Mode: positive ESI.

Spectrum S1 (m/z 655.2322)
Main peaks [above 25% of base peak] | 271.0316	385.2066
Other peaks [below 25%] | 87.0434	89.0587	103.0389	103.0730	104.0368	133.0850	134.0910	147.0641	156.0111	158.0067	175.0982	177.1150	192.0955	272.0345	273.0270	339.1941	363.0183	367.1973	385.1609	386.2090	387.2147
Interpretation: Best formula C32H33F3N6O4S as [M+H]+; not identified further. Eluted at 2.5 min.

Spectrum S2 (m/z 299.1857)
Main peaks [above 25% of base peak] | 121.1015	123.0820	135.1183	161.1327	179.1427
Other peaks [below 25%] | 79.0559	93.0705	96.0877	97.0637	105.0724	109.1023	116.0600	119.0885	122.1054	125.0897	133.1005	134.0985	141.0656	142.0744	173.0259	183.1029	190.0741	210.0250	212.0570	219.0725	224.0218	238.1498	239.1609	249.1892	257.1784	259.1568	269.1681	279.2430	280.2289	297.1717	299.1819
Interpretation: Fragments: 179.1427 C12H19O+, 161.1327 C12H17+, 121.1015 C9H13+. Ion formula C16H27O5+; adduct and structure open. Eluted at 4.7 min.
Structure candidates for C16H26O5 [M+H]+, most likely first: CC(=O)OCCCC(=O)C1(C)CC(OC(C)=O)CC1(C)C: 31%; COC1OC(OC(C)=O)C23OCCC2C(C)CCC3C1C: 13%; CC(=O)OCCCC12OC1(C)CC(OC(C)=O)CC2(C)C: 9%; something else: 47%

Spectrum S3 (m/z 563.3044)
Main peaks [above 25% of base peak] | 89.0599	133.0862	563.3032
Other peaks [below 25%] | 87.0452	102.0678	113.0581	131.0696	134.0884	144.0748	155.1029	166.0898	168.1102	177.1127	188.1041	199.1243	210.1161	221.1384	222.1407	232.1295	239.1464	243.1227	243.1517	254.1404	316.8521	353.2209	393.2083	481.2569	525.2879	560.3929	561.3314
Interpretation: C25H48NaO12+; most likely C25H48O12 as [M+Na]+. No structure assigned. This ion alone may not settle the call. Eluted at 3.9 min.

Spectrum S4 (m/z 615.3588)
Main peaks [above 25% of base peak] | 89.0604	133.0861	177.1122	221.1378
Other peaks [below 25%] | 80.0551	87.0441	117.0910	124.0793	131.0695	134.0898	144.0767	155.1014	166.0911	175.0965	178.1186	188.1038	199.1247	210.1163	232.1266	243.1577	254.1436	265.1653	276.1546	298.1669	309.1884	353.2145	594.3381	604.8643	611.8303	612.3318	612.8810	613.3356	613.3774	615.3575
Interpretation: Ion formula C28H55O14+; adduct and structure open. This ion alone may not settle the call. Eluted at 3.6 min.

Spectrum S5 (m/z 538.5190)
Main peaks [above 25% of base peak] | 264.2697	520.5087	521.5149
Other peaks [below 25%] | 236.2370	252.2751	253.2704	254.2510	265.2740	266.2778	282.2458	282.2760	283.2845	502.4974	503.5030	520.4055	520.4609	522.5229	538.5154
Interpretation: Neutral losses: H2O (water) to 520.5087, H4O2 (two waters) to 502.4974. Characteristic ions: 264.2697 d18:1 sphingoid base. C34H67NO3, seen as [M+H]+: Cer 18:1;O2/16:0. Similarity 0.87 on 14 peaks. Eluted at 9.9 min.

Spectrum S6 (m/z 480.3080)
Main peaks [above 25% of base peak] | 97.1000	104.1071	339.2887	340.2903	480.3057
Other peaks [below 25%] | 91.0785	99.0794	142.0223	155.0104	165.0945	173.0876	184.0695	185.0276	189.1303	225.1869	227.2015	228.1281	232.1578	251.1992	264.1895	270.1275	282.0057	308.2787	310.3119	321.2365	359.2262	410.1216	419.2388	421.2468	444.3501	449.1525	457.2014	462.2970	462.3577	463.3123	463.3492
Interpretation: Precursor ion composition C23H47NO7P+; no structure assigned. Eluted at 6.0 min.

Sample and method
Species: Homo sapiens
Acquired on: maXis impact HD
Study design: Untargeted stool metabolomics of citizen-scientist fecal swabs from the American Gut Project. Samples were chosen to compare people who reported recent antibiotic use with those who reported none, and people who eat many versus few plant types per week.
This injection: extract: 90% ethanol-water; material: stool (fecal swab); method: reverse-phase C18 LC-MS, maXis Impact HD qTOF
Study: American Gut Phase 1 - Metabolomics
MassIVE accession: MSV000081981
